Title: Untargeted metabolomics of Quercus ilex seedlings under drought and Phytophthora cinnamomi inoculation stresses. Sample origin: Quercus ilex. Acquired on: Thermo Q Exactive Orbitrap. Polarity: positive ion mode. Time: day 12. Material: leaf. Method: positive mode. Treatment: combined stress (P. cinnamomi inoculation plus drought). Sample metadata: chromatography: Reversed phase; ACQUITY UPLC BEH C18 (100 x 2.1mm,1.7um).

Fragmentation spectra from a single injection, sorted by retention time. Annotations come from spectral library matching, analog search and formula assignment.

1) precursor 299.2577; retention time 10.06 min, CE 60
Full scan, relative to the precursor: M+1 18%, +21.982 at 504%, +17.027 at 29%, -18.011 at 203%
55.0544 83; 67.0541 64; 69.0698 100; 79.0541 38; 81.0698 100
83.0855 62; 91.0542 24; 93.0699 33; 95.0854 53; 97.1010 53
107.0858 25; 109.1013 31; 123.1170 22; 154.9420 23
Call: Ion formula C18H35O3+; adduct and structure open. Estimated probability 1.00.
Annotated peaks: 55.0544 = C4H7+; 67.0541 = C5H7+; 69.0698 = C5H9+; 79.0541 = C6H7+; 81.0698 = C6H9+; 83.0855 = C6H11+; 91.0542 = C7H7+; 93.0699 = C7H9+; 95.0854 = C7H11+; 97.1010 = C7H13+; 107.0858 = C8H11+ loss of C10H24O3; 109.1013 = C8H13+ loss of C10H22O3; 123.1170 = C9H15+ loss of C9H20O3

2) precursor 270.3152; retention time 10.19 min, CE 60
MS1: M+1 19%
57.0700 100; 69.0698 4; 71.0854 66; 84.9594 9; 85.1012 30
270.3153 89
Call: Ion formula C18H40N+; adduct and structure open. Class: Organonitrogen compounds. Estimated probability 1.00.
Annotated peaks: 57.0700 = C4H9+; 71.0854 = C5H11+ loss of C13H29N; 85.1012 = C6H13+ loss of C12H27N; 270.3153 = C18H40N+ (precursor)

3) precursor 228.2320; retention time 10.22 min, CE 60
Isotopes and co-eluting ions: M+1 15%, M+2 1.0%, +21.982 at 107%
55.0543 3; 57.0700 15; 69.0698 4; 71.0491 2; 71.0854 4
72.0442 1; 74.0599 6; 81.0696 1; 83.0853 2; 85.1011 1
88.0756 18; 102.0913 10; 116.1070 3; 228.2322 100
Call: [M+H]+ of C14H29NO: Tetradecanamide, CCCCCCCCCCCCCC(N)=O, or an isomer much like it. Class: Fatty Acyls. Estimated probability 0.93.
Annotated peaks: 55.0543 = C4H7+ loss of C10H23NO; 57.0700 = C4H9+ loss of C10H21NO; 69.0698 = C5H9+ loss of C9H21NO; 71.0491 = C4H7O+ loss of C10H23N; 71.0854 = C5H11+ loss of C9H19NO; 72.0442 = C3H6NO+ loss of C11H24; 74.0599 = C3H8NO+ loss of C11H22; 81.0696 = C6H9+ loss of C8H21NO; 83.0853 = C6H11+ loss of C8H19NO; 85.1011 = C6H13+ loss of C8H17NO; 88.0756 = C4H10NO+ loss of C10H20; 102.0913 = C5H12NO+ loss of C9H18; 116.1070 = C6H14NO+ loss of C8H16; 228.2322 = C14H30NO+ (precursor)
Structure candidates for C14H29NO [M+H]+, most likely first: Tetradecanamide, CCCCCCCCCCCCCC(N)=O (0.93); something else (0.07)

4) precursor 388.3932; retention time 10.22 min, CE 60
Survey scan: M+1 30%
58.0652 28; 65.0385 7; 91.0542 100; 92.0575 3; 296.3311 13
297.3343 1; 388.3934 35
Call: Ion formula C27H50N+; adduct and structure open. Class: Benzene and substituted derivatives. Estimated probability 1.00.
Annotated peaks: 58.0652 = C3H8N+; 65.0385 = C5H5+; 91.0542 = C7H7+; 296.3311 = C20H42N+ loss of C7H8; 388.3934 = C27H50N+ (precursor)

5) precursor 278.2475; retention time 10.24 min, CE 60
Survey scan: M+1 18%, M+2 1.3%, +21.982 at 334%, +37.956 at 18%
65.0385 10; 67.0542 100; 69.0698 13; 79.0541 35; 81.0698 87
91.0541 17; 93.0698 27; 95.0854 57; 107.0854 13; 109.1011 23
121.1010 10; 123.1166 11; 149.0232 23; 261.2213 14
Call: Ion formula C18H32NO+; adduct and structure open. Estimated probability 0.98.
Annotated peaks: 65.0385 = C5H5+; 67.0542 = C5H7+; 69.0698 = C5H9+; 79.0541 = C6H7+ loss of C12H25NO; 81.0698 = C6H9+ loss of C12H23NO; 91.0541 = C7H7+ loss of C11H25NO; 93.0698 = C7H9+ loss of C11H23NO; 95.0854 = C7H11+ loss of C11H21NO; 107.0854 = C8H11+ loss of C10H21NO; 109.1011 = C8H13+ loss of C10H19NO; 121.1010 = C9H13+ loss of C9H19NO; 123.1166 = C9H15+ loss of C9H17NO; 261.2213 = C18H29O+ loss of NH3

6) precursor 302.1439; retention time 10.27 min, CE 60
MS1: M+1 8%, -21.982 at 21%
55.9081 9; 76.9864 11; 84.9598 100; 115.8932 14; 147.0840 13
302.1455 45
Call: Unknown.

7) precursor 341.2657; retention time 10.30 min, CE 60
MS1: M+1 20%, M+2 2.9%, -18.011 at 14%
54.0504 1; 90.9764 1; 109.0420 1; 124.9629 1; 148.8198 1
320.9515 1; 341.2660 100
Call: Unassigned.

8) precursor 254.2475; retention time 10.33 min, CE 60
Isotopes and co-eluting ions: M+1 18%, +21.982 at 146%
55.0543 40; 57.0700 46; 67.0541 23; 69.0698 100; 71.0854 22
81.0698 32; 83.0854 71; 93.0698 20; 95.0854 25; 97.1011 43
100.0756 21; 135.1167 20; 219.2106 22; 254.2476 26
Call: Ion formula C16H32NO+; adduct and structure open. Estimated probability 1.00.
Annotated peaks: 55.0543 = C4H7+ loss of C12H25NO; 57.0700 = C4H9+ loss of C12H23NO; 67.0541 = C5H7+ loss of C11H25NO; 69.0698 = C5H9+ loss of C11H23NO; 71.0854 = C5H11+ loss of C11H21NO; 81.0698 = C6H9+ loss of C10H23NO; 83.0854 = C6H11+ loss of C10H21NO; 93.0698 = C7H9+ loss of C9H23NO; 95.0854 = C7H11+ loss of C9H21NO; 97.1011 = C7H13+ loss of C9H19NO; 100.0756 = C5H10NO+ loss of C11H22; 135.1167 = C10H15+ loss of C6H17NO; 219.2106 = C16H27+ loss of H2O + NH3; 254.2476 = C16H32NO+ (precursor)

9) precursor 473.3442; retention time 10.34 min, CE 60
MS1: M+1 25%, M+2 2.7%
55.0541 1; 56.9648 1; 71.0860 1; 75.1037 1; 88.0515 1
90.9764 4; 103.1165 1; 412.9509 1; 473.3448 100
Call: Unassigned.

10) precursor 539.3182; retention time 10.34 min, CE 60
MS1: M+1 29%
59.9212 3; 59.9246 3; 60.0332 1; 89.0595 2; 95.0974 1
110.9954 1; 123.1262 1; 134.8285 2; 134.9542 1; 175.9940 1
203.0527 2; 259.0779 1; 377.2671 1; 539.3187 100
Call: No confident match or formula.

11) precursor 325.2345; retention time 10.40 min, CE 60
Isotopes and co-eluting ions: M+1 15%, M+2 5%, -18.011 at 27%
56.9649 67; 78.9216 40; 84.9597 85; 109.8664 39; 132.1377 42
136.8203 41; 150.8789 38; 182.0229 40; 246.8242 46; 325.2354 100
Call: No annotation.

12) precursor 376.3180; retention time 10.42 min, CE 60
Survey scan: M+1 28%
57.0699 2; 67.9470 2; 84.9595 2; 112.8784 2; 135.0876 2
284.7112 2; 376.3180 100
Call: No confident match or formula.

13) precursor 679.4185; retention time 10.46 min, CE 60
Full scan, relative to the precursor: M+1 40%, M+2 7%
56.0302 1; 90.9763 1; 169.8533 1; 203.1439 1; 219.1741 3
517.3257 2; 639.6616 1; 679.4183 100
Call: No annotation.

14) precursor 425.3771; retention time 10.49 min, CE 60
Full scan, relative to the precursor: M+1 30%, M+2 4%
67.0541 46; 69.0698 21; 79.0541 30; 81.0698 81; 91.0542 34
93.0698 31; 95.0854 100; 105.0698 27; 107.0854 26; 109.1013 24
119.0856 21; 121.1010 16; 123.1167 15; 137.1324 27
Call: Ion formula C30H49O+; adduct and structure open. Estimated probability 1.00.
Annotated peaks: 67.0541 = C5H7+; 69.0698 = C5H9+; 79.0541 = C6H7+; 81.0698 = C6H9+; 91.0542 = C7H7+; 93.0698 = C7H9+; 95.0854 = C7H11+; 105.0698 = C8H9+; 107.0854 = C8H11+; 109.1013 = C8H13+; 119.0856 = C9H11+; 121.1010 = C9H13+; 123.1167 = C9H15+; 137.1324 = C10H17+

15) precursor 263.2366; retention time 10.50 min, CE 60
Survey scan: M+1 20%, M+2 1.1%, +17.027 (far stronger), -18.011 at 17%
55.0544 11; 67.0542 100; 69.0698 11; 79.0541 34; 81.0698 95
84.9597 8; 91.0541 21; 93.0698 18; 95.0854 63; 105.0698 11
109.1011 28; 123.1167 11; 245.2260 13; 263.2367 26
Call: Ion formula C18H31O+; adduct and structure open. Class: Fatty Acyls. Estimated probability 1.00.
Annotated peaks: 55.0544 = C4H7+; 67.0542 = C5H7+ loss of C13H24O; 69.0698 = C5H9+ loss of C13H22O; 79.0541 = C6H7+ loss of C12H24O; 81.0698 = C6H9+ loss of C12H22O; 91.0541 = C7H7+ loss of C11H24O; 93.0698 = C7H9+ loss of C11H22O; 95.0854 = C7H11+ loss of C11H20O; 105.0698 = C8H9+ loss of C10H22O; 109.1011 = C8H13+ loss of C10H18O; 123.1167 = C9H15+ loss of C9H16O; 245.2260 = C18H29+ loss of H2O; 263.2367 = C18H31O+ (precursor)

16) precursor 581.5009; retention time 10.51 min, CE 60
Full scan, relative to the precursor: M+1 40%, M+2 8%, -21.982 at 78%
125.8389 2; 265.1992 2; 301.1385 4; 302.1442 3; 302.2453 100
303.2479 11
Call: Ion formula C36H66N2NaO2+; adduct and structure open. Estimated probability 0.93.
Annotated peaks: 302.2453 = C18H33NNaO+

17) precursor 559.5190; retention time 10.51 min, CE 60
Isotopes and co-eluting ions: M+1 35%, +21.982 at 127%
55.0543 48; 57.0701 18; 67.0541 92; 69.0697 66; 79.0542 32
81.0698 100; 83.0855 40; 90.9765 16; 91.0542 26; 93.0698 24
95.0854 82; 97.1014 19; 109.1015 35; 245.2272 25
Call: Ion formula C36H67N2O2+; adduct and structure open. Estimated probability 0.95.
Annotated peaks: 55.0543 = C4H7+; 57.0701 = C4H9+; 67.0541 = C5H7+; 69.0697 = C5H9+; 79.0542 = C6H7+; 81.0698 = C6H9+; 83.0855 = C6H11+; 91.0542 = C7H7+; 93.0698 = C7H9+; 95.0854 = C7H11+; 97.1014 = C7H13+; 109.1015 = C8H13+

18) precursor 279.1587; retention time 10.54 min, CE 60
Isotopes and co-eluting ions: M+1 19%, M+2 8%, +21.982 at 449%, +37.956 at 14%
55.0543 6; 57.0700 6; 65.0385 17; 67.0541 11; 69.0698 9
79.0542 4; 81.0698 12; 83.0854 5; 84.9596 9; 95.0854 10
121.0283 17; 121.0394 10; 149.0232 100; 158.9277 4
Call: Formula C16H22O4, ion [M+H]+. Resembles Dibutyl phthalate (CCCCOC(=O)c1ccccc1C(=O)OCCCC) but not peak for peak; possibly an isomer. Compound class: Benzenoids > Benzene and substituted derivatives.
Annotated peaks: 55.0543 = C4H7+; 57.0700 = C4H9+; 65.0385 = C5H5+; 67.0541 = C5H7+; 69.0698 = C5H9+; 79.0542 = C6H7+; 81.0698 = C6H9+ loss of C10H14O4; 121.0283 = C7H5O2+ loss of C9H18O2; 149.0232 = C8H5O3+ loss of C8H18O

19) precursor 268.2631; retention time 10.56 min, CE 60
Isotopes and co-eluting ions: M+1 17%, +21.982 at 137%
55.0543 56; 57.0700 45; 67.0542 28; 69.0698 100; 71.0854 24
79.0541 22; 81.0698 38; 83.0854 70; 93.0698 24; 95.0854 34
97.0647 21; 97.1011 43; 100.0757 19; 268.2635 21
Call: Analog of FA 18:1 amide; mass difference -14.0157, -CH2. Ion C17H34NO+, neutral C17H33NO. Likely change: one CH2 fewer (demethylated form or lower homolog).
Annotated peaks: 55.0543 = C4H7+; 57.0700 = C4H9+; 67.0542 = C5H7+; 69.0698 = C5H9+ loss of C12H25NO; 71.0854 = C5H11+ loss of C12H23NO; 79.0541 = C6H7+ loss of C11H27NO; 81.0698 = C6H9+ loss of C11H25NO; 83.0854 = C6H11+ loss of C11H23NO; 93.0698 = C7H9+ loss of C10H25NO; 95.0854 = C7H11+ loss of C10H23NO; 97.0647 = C6H9O+ loss of C11H25N; 97.1011 = C7H13+ loss of C10H21NO; 100.0757 = C5H10NO+ loss of C12H24; 268.2635 = C17H34NO+ (precursor)

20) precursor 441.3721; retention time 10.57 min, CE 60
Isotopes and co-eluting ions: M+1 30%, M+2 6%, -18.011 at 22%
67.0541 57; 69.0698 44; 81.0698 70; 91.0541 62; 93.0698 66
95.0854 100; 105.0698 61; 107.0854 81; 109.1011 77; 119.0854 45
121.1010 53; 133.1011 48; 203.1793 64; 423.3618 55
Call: Ion formula C30H49O2+; adduct and structure open. Class: Prenol lipids. Estimated probability 1.00.
Annotated peaks: 67.0541 = C5H7+; 69.0698 = C5H9+; 81.0698 = C6H9+; 91.0541 = C7H7+; 93.0698 = C7H9+; 95.0854 = C7H11+; 105.0698 = C8H9+; 107.0854 = C8H11+; 109.1011 = C8H13+; 119.0854 = C9H11+; 121.1010 = C9H13+; 133.1011 = C10H13+; 203.1793 = C15H23+; 423.3618 = C30H47O+ loss of H2O

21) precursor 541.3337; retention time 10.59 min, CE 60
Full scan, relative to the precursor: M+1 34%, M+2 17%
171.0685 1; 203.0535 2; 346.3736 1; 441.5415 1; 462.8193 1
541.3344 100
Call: Not annotated.

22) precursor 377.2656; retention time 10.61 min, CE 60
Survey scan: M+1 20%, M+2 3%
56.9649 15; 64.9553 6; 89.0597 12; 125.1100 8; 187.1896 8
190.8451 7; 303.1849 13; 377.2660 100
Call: No confident match or formula.

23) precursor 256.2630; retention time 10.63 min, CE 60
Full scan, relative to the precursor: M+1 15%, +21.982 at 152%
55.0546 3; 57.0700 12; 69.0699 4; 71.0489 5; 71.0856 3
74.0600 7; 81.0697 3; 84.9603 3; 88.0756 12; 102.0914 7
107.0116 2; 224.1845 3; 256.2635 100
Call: Formula C16H33NO, ion [M+H]+. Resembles Palmitamide (CCCCCCCCCCCCCCCC(N)=O) but not peak for peak; possibly an isomer. Chain, branch and double-bond positions are not determined.
Annotated peaks: 55.0546 = C4H7+; 57.0700 = C4H9+ loss of C12H25NO; 69.0699 = C5H9+ loss of C11H25NO; 71.0489 = C4H7O+ loss of C12H27N; 71.0856 = C5H11+ loss of C11H23NO; 74.0600 = C3H8NO+ loss of C13H26; 81.0697 = C6H9+ loss of C10H25NO; 88.0756 = C4H10NO+ loss of C12H24; 102.0914 = C5H12NO+ loss of C11H22; 256.2635 = C16H34NO+ (precursor)

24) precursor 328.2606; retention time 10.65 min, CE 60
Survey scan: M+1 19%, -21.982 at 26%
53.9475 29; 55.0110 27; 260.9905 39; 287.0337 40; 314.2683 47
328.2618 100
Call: Not annotated.

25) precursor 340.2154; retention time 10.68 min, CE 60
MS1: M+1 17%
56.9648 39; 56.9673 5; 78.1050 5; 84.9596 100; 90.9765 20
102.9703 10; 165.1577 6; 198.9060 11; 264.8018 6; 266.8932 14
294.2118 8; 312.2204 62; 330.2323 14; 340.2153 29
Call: Unknown.

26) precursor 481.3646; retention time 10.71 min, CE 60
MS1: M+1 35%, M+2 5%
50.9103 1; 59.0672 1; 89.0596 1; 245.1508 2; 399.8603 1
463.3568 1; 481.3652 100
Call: Unassigned.

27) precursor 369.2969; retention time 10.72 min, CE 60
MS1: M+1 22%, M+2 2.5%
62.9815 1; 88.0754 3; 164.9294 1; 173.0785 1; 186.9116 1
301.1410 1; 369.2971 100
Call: No annotation.

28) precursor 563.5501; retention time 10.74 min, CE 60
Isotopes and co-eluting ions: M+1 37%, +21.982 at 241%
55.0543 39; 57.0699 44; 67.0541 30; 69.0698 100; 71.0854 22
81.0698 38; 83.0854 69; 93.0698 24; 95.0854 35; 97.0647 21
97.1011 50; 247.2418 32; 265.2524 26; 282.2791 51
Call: Ion formula C36H71N2O2+; adduct and structure open. Class: Fatty Acyls. Estimated probability 1.00.
Annotated peaks: 55.0543 = C4H7+; 57.0699 = C4H9+; 67.0541 = C5H7+; 69.0698 = C5H9+; 71.0854 = C5H11+; 81.0698 = C6H9+; 83.0854 = C6H11+; 93.0698 = C7H9+; 95.0854 = C7H11+; 97.0647 = C6H9O+; 97.1011 = C7H13+; 247.2418 = C18H31+; 265.2524 = C18H33O+; 282.2791 = C18H36NO+

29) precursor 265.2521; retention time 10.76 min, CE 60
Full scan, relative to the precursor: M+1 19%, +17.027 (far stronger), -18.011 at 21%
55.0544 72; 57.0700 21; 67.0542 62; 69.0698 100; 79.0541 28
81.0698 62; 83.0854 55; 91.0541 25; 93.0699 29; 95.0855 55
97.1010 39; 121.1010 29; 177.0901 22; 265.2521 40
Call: Ion formula C18H33O+; adduct and structure open. Class: Fatty Acyls. Estimated probability 1.00.
Annotated peaks: 55.0544 = C4H7+; 57.0700 = C4H9+; 67.0542 = C5H7+ loss of C13H26O; 69.0698 = C5H9+ loss of C13H24O; 79.0541 = C6H7+ loss of C12H26O; 81.0698 = C6H9+ loss of C12H24O; 83.0854 = C6H11+ loss of C12H22O; 91.0541 = C7H7+ loss of C11H26O; 93.0699 = C7H9+ loss of C11H24O; 95.0855 = C7H11+ loss of C11H22O; 97.1010 = C7H13+ loss of C11H20O; 121.1010 = C9H13+ loss of C9H20O; 265.2521 = C18H33O+ (precursor)

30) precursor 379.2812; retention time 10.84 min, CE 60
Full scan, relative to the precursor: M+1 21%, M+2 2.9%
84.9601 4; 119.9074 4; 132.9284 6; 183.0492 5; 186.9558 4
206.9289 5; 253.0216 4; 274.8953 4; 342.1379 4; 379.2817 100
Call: No confident match or formula.

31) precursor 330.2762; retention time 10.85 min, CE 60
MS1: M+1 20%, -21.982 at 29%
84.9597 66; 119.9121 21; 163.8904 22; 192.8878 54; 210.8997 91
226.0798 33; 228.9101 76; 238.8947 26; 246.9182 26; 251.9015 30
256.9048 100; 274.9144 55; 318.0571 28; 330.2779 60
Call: Unassigned.

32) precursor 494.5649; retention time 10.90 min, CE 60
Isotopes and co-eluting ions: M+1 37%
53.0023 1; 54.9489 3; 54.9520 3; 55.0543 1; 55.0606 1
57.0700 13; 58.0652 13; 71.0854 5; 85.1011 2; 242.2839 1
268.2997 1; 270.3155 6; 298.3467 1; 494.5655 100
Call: Ion formula C34H72N+; adduct and structure open. Class: Organonitrogen compounds. Estimated probability 1.00.
Annotated peaks: 55.0543 = C4H7+; 57.0700 = C4H9+; 58.0652 = C3H8N+; 71.0854 = C5H11+; 85.1011 = C6H13+; 242.2839 = C16H36N+; 268.2997 = C18H38N+; 270.3155 = C18H40N+; 298.3467 = C20H44N+ loss of C14H28; 494.5655 = C34H72N+ (precursor)

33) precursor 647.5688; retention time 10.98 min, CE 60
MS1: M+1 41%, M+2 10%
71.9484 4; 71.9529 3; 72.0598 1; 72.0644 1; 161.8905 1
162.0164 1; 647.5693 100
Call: Not annotated.
